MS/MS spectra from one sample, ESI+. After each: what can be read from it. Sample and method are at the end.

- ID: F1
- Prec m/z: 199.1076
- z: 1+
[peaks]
199.1078,999 <C9H15N2O3+ precursor>
181.0974,450 <C9H13N2O2+ (H2O lost)>
153.1022,313 <C8H13N2O+ (CH2O2 lost)>
163.0866,274 <C9H11N2O+ (2 H2O lost)>
182.1176,254
74.0968,217 <C4H12N+>
70.0655,201 <C4H8N+>
181.1331,185
100.0757,134 <C5H10NO+ (C4H5NO2 lost)>
84.0809,123 <C5H10N+>
123.0916,116 <C7H11N2+ (C2H4O3 lost)>
135.0920,96 <C8H11N2+ (CH2O2 + H2O lost)>
125.0710,89 <C6H9N2O+ (C3H6O2 lost)>
167.0818,86 <C8H11N2O2+ (CH4O lost)>
121.0761,82 <C7H9N2+ (C2H6O3 lost)>
86.0965,78 <C5H12N+>
109.0761,73 <C6H9N2+ (C3H6O3 lost)>
139.0867,71 <C7H11N2O+ (C2H4O2 lost)>
137.0710,70 <C7H9N2O+ (C2H6O2 lost)>
112.0758,68 <C6H10NO+ (C3H5NO2 lost)>
151.0866,68 <C8H11N2O+ (CH4O2 lost)>
149.0712,62 <C8H9N2O+ (CH6O2 lost)>
123.0556,60 <C6H7N2O+ (C3H8O2 lost)>
137.1072,60 <C8H13N2+ (CH2O3 lost)>
180.0657,58
180.1019,57
72.0810,56 <C4H10N+>
82.0653,52 <C5H8N+>
101.0594,47 <C5H9O2+ (C4H6N2O lost)>
139.0395,32 <C7H7O3+ (C2H8N2 lost)>
135.0443,28 <C8H7O2+ (CH8N2O lost)>
97.0763,27 <C5H9N2+>
152.0928,25
110.0711,25
138.0918,25 <C8H12NO+ (CH3NO2 lost)>
138.0778,25
Composition C9H15N2O3+; not identified further. Elutes at 25 s.

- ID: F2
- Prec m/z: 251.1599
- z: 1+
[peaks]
72.0811,999 <C4H10N+>
251.1603,490 <C10H23N2O5+ precursor>
198.1124,334 <C10H16NO3+ (2 H2O + NH3 lost)>
216.1234,259 <C10H18NO4+ (H2O + NH3 lost)>
215.1392,169 <C10H19N2O3+ (2 H2O lost)>
233.1501,120 <C10H21N2O4+ (H2O lost)>
84.0810,102 <C5H10N+>
234.1335,98 <C10H20NO5+ (NH3 lost)>
70.0656,62 <C4H8N+>
89.1075,37
144.1023,32
114.8930,29
85.0842,24
Ion C10H23N2O5+, likely [M+H]+ of C10H22N2O5; structure open. Elutes at 13 s.
Chance of each structure for C10H22N2O5 [M+H]+: NCCCCNCC(=O)C(O)C(O)C(O)CO (in silico) (0.05); NCCCCNC1C(O)OC(CO)C(O)C1O (in silico) (0.04); NCCCCNCC1(O)OC(CO)C(O)C1O (in silico) (0.04); NCCCCNC(C=O)C(O)C(O)C(O)CO (in silico) (0.03); other (0.84)

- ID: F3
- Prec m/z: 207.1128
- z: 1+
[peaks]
207.1129,999 <C11H15N2O2+ precursor>
100.0757,453 <C5H10NO+>
108.0445,103 <C6H6NO+ (C5H9NO lost)>
189.1021,47 <C11H13N2O+ (H2O lost)>
126.0555,38 <C6H8NO2+ (C5H7N lost)>
84.0810,38 <C5H10N+>
112.0756,37 <C6H10NO+ (C5H5NO lost)>
190.0851,36
107.0604,27 <C6H7N2+>
189.0658,23
188.1181,19
86.0966,17
110.0714,12
82.0654,10
147.0916,10
189.0522,9
162.0909,9
72.0811,9
Composition C11H15N2O2+; not identified further. Elutes at 27 s.

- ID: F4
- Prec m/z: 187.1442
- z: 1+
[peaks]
145.1335,999 <C7H17N2O+ (C2H2O lost)>
128.1070,727 <C7H14NO+ (C2H5NO lost)>
86.0965,576 <C5H12N+>
88.0216,482
161.1076,319
187.1446,250 <C9H19N2O2+ precursor>
56.9654,88
83.0857,73 <C6H11+>
80.0498,54 <C5H6N+>
168.1010,51
127.0950,48
84.9593,45
C9H18N2O2, seen as [M+H]+; assigned to N-(5-acetamidopentyl)acetamide, CC(=O)NCCCCCNC(C)=O. Elutes at 47 s.
Chance of each structure for C9H18N2O2 [M+H]+: N-(5-acetamidopentyl)acetamide, CC(=O)NCCCCCNC(C)=O (0.95); other (0.05)

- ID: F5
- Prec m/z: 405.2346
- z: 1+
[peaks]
86.0965,999 <C5H12N+>
159.1128,523 <C7H15N2O2+>
187.1078,309 <C8H15N2O3+>
219.1341,213 <C9H19N2O4+>
70.0654,113 <C4H8N+>
171.9263,54
114.0920,52 <C6H12NO+>
276.9395,49
89.9358,45
Ion C17H33N4O7+, likely [M+H]+ of C17H32N4O7; structure open. Elutes at 59 s.
Chance of each structure for C17H32N4O7 [M+H]+: CC(C)CC(NC(=O)C(NC(=O)C(N)CO)C(C)C)C(=O)NC(CO)C(=O)O (0.44); CCC(C)C(NC(=O)C(NC(=O)C(N)CO)C(C)C)C(=O)NC(CO)C(=O)O (in silico) (0.04); other (0.52)

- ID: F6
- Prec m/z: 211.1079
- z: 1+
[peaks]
193.0975,999 <C10H13N2O2+ (H2O lost)>
211.1100,221 <C10H15N2O3+ precursor>
175.0869,210 <C10H11N2O+ (2 H2O lost)>
111.0556,99 <C5H7N2O+>
70.0655,87 <C4H8N+>
86.0966,78 <C5H12N+>
84.9601,45
187.9166,42
194.1007,41
193.9297,37
84.0811,31
112.0395,30
165.0550,30
194.0826,27
200.9191,27
99.0439,25
93.0687,23
156.9686,22
137.0606,21
Ion C10H15N2O3+, likely [M+H]+ of C10H14N2O3; structure open. Elutes at 44 s.

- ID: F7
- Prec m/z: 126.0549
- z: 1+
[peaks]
126.0550,999 <C6H8NO2+ precursor>
108.0444,491 <C6H6NO+ (H2O lost)>
108.0113,133
109.0760,130
84.0445,76 <C4H6NO+ (C2H2O lost)>
84.9598,65
84.0809,62
80.0496,39 <C5H6N+ (CH2O2 lost)>
81.0336,30 <C5H5O+ (CH3NO lost)>
84.0557,28
72.0559,21
98.0600,19
107.0606,19
97.0760,18
109.0477,17
97.0286,17
70.0654,15
96.0444,15
109.0284,15
82.0653,13
81.0447,12
82.0400,12
102.9702,10
96.0681,10
Ion C6H8NO2+, likely [M+H]+ of C6H7NO2; structure open. Elutes at 18 s.
Chance of each structure for C6H7NO2 [M+H]+: 4-Aminocatechol, Nc1ccc(O)c(O)c1 (0.08); 4-iminocyclohexa-1,5-diene-1,3-diol, N=C1C=CC(O)=CC1O (0.04); other (0.88)

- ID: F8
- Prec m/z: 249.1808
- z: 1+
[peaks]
84.0809,999 <C5H10N+>
86.0965,712 <C5H12N+>
196.1333,300 <C11H18NO2+ (2 H2O + NH3 lost)>
213.1599,290 <C11H21N2O2+ (2 H2O lost)>
249.1812,250 <C11H25N2O4+ precursor>
95.0492,140 <C6H7O+>
178.1227,134 <C11H16NO+ (H9NO3 lost)>
232.1184,134
103.1230,127 <C5H15N2+>
231.1705,120 <C11H23N2O3+ (H2O lost)>
72.0812,110 <C4H10N+>
195.1490,105 <C11H19N2O+ (3 H2O lost)>
214.1442,89 <C11H20NO3+ (H2O + NH3 lost)>
112.0758,86 <C6H10NO+>
130.0862,78 <C6H12NO2+>
98.0964,55 <C6H12N+>
214.1086,45
70.0655,36
196.0968,34
85.0841,32
128.1073,27
232.1542,26
101.0597,25
100.0760,24
118.0865,24
Ion C11H25N2O4+, likely [M+H]+ of C11H24N2O4; structure open. Elutes at 17 s.

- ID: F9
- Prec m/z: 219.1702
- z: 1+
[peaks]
84.0809,999 <C5H10N+>
86.0966,883 <C5H12N+>
72.0811,813 <C4H10N+>
219.1710,331 <C10H23N2O3+ precursor>
183.1493,312 <C10H19N2O+ (2 H2O lost)>
201.1601,306 <C10H21N2O2+ (H2O lost)>
166.1226,285 <C10H16NO+ (2 H2O + NH3 lost)>
184.1343,254 <C10H18NO2+ (H2O + NH3 lost)>
130.0862,251 <C6H12NO2+ (C4H11NO lost)>
200.1282,147
156.1022,141 <C8H14NO2+ (C2H9NO lost)>
177.0613,86
98.0969,70 <C6H12N+>
159.0507,65
201.1315,64
81.0337,62 <C5H5O+>
202.1438,61 <C10H20NO3+ (NH3 lost)>
140.1067,60 <C8H14NO+ (C2H9NO2 lost)>
157.1336,57 <C8H17N2O+ (C2H6O2 lost)>
158.1177,46 <C8H16NO2+ (C2H7NO lost)>
183.1217,42
144.1015,40 <C7H14NO2+ (C3H9NO lost)>
77.9054,37
185.8624,34
62.9820,29
Composition C10H23N2O3+; not identified further. Elutes at 14 s.

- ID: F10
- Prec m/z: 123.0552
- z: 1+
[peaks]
123.0553,999 <C6H7N2O+ precursor>
81.0449,843 <C4H5N2+ (C2H2O lost)>
95.0604,471 <C5H7N2+ (CO lost)>
95.0493,224
96.0444,160 <C5H6NO+ (HCN lost)>
99.0553,48
93.0699,47
68.0498,30
82.0481,20
80.0496,20
Composition C6H7N2O+; not identified further. Elutes at 16 s.

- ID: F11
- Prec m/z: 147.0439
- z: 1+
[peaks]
119.0492,999 <C8H7O+ (CO lost)>
147.0441,262 <C9H7O2+ precursor>
91.0543,178 <C7H7+ (C2O2 lost)>
84.0809,138
103.0543,57 <C8H7+ (CO2 lost)>
130.0863,51
120.0525,45
84.0445,24
Formula only (level 4): ion C9H7O2+; adduct uncertain. Elutes at 22 s.

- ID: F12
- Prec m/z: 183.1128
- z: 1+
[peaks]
165.1023,999 <C9H13N2O+ (H2O lost)>
183.1125,930 <C9H15N2O2+ precursor>
123.0916,297 <C7H11N2+ (C2H4O2 lost)>
135.0918,190 <C8H11N2+ (CH4O2 lost)>
147.0914,146 <C9H11N2+ (2 H2O lost)>
139.0867,144 <C7H11N2O+ (C2H4O lost)>
155.9751,130
109.0762,124 <C6H9N2+ (C3H6O2 lost)>
166.1059,102
113.9637,97
70.0655,72 <C4H8N+>
84.0446,41 <C4H6NO+ (C5H9NO lost)>
165.1385,40
177.9565,38
138.0917,37
86.0962,34
124.0753,34
84.0810,34
72.9375,33
123.0439,31
165.0549,30
137.0599,30
95.0494,29
159.9690,29
121.0765,28
84.9604,27
102.9482,25
120.0812,25
107.9004,25
137.0702,24
109.0647,24
80.0502,23
148.0757,23
120.9051,22
116.0705,22
137.1064,22
Ion C9H15N2O2+, likely [M+H]+ of C9H14N2O2; structure open. Elutes at 48 s.

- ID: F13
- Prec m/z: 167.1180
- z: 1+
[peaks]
167.1180,999 <C9H15N2O+ precursor>
122.0964,950 <C8H12N+ (CH3NO lost)>
72.0811,760 <C4H10N+ (C5H5NO lost)>
150.0913,580 <C9H12NO+ (NH3 lost)>
84.9598,186
120.0808,185 <C8H10N+ (CH5NO lost)>
116.9662,150
121.0649,148 <C8H9O+ (CH6N2 lost)>
149.0599,137
108.0446,78 <C6H6NO+ (C3H9N lost)>
108.0808,75 <C7H10N+ (C2H5NO lost)>
96.0446,73 <C5H6NO+ (C4H9N lost)>
139.9825,61
107.0857,58 <C8H11+ (CH4N2O lost)>
93.0699,54 <C7H9+ (C2H6N2O lost)>
139.1231,52 <C8H15N2+ (CO lost)>
149.1072,49 <C9H13N2+ (H2O lost)>
139.0753,48
97.0285,46
154.9691,45
122.0597,45 <C7H8NO+ (C2H7N lost)>
123.0811,43 <C8H11O+ (CH4N2 lost)>
124.0759,42 <C7H10NO+ (C2H5N lost)>
149.0705,41
125.0943,38
70.0654,38
56.9651,37
150.0648,36
148.0753,35
125.0597,33
108.0195,31
55.0547,28
Composition C9H15N2O+; not identified further. Elutes at 49 s.
Chance of each structure for C9H14N2O [M+H]+: NCCCCn1cccc1C=O (in silico) (0.12); NCCCCc1ccc(C=O)[nH]1 (in silico) (0.04); other (0.84)

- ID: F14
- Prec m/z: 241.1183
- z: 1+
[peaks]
241.1185,999 <C11H17N2O4+ precursor>
223.1077,244 <C11H15N2O3+ (H2O lost)>
84.0809,101 <C5H10N+>
195.1125,93 <C10H15N2O2+ (CH2O2 lost)>
70.0654,75 <C4H8N+>
72.0810,56 <C4H10N+>
224.0899,53
109.0762,48 <C6H9N2+>
86.0966,44 <C5H12N+>
205.0973,44 <C11H13N2O2+ (2 H2O lost)>
165.1021,42 <C9H13N2O+ (C2H4O3 lost)>
181.0971,42 <C9H13N2O2+ (C2H4O2 lost)>
152.0704,42 <C8H10NO2+ (C3H7NO2 lost)>
177.1018,34 <C10H13N2O+ (CH2O2 + H2O lost)>
84.0445,33 <C4H6NO+>
172.9521,31
123.0554,30 <C6H7N2O+>
170.0918,29
126.0549,28 <C6H8NO2+>
126.1028,26
163.0868,24 <C9H11N2O+ (C2H6O3 lost)>
138.0549,22 <C7H8NO2+>
95.0604,21 <C5H7N2+>
126.0772,21
97.0286,21 <C5H5O2+>
153.0659,20 <C7H9N2O2+ (C4H8O2 lost)>
130.0500,20 <C5H8NO3+>
58.0656,19 <C3H8N+>
130.0863,19 <C6H12NO2+>
101.0597,19 <C5H9O2+>
135.0913,19 <C8H11N2+>
195.1491,17
69.0338,16 <C4H5O+>
151.0862,14 <C8H11N2O+ (C3H6O3 lost)>
224.1044,11
180.0770,10
Composition C11H17N2O4+; not identified further. Elutes at 20 s.

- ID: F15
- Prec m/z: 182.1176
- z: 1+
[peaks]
182.1171,999 <C10H16NO2+ precursor>
86.0965,650 <C5H12N+ (C5H4O2 lost)>
136.0758,456 <C8H10NO+ (C2H6O lost)>
72.0810,287 <C4H10N+>
97.0760,227
82.0653,196 <C5H8N+>
123.0441,154 <C7H7O2+ (C3H9N lost)>
165.0544,139
119.0493,136 <C8H7O+ (C2H9NO lost)>
165.1385,120
165.1020,108
164.0707,93
147.0443,84
111.0918,83
176.9735,82
111.0554,75
150.0918,75 <C9H12NO+ (CH4O lost)>
122.0964,74 <C8H12N+ (C2H4O2 lost)>
91.0542,74 <C7H7+ (C3H9NO2 lost)>
151.0756,72 <C9H11O2+ (CH5N lost)>
110.0713,64
121.0759,44
159.0134,43
87.0999,43
123.0918,40
122.0711,39
96.0442,36 <C5H6NO+ (C5H10O lost)>
69.0701,35 <C5H9+>
118.0410,34
108.0804,33 <C7H10N+ (C3H6O2 lost)>
135.0913,33
164.1065,32 <C10H14NO+ (H2O lost)>
84.0807,31 <C5H10N+ (C5H6O2 lost)>
122.0598,31 <C7H8NO+ (C3H8O lost)>
70.0654,29 <C4H8N+>
165.0661,28
Composition C10H16NO2+; not identified further. Elutes at 18 s.

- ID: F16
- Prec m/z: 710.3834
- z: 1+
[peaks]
70.0655,999 <C4H8N+>
157.0973,918 <C7H13N2O2+>
129.1023,549 <C6H13N2O+>
185.0921,444 <C8H13N2O3+>
283.1771,344 <C13H23N4O3+>
244.1290,284 <C10H18N3O4+>
186.1239,244 <C8H16N3O2+>
380.2286,200
264.1343,145 <C13H18N3O3+>
147.0763,128 <C5H11N2O3+>
467.2614,101
282.1448,89 <C13H20N3O4+>
155.0814,75 <C7H11N2O2+>
60.0449,63 <C2H6NO+>
339.1679,63
126.0549,56 <C6H8NO2+>
158.1005,32
195.1126,32
98.0602,30
252.1346,28
227.1032,28
84.0811,27
710.3868,27 <C31H52N9O10+ precursor>
167.0809,25
127.0863,23
321.1541,22
167.1178,21
130.0505,21
Ion C31H52N9O10+, likely [M+H]+ of C31H51N9O10; structure open. Elutes at 22 s.
Chance of each structure for C31H51N9O10 [M+H]+: NCCCCC(NC(=O)CNC(=O)C1CCCN1C(=O)C1CCCN1C(=O)C(N)CO)C(=O)N1CCCC1C(=O)NC(CCC(N)=O)C(=O)O (in silico) (0.13); other (0.87)

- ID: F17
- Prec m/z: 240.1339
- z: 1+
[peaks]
240.1349,999 <C11H18N3O3+ precursor>
204.1133,549 <C11H14N3O+ (2 H2O lost)>
222.1242,334 <C11H16N3O2+ (H2O lost)>
179.1179,117 <C10H15N2O+ (CH3NO2 lost)>
178.0501,40
84.0810,37 <C5H10N+>
181.0486,34
72.0811,32 <C4H10N+>
221.1279,31
223.1086,29 <C11H15N2O3+ (NH3 lost)>
70.0653,28 <C4H8N+>
186.1021,28 <C11H12N3+ (3 H2O lost)>
181.0974,26 <C9H13N2O2+ (C2H5NO lost)>
223.1446,25
101.0600,23 <C5H9O2+>
86.0963,22 <C5H12N+>
223.0721,21
95.0604,20
89.0597,20
135.0916,19
55.0547,18
59.0497,17
Ion C11H18N3O3+, likely [M+H]+ of C11H17N3O3; structure open. Elutes at 36 s.

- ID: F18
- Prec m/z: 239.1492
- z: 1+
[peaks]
89.0598,999 <C4H9O2+>
133.0862,313 <C6H13O3+>
84.9597,48
221.1283,28
70.0657,27
179.0113,22
180.1348,21
86.0969,21
118.8532,21
74.0961,20
Composition C10H23O6+; not identified further. May be an in-source fragment. Elutes at 47 s.

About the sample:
Species: Homo sapiens
Mass spectrometer: Q Exactive
Preparation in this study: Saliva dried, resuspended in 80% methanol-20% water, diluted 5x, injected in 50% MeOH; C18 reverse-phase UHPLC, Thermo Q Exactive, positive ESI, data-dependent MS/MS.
Extract: 80% methanol
Material: saliva
Time: 16:00 h
Title: SEED - Saliva Dataset
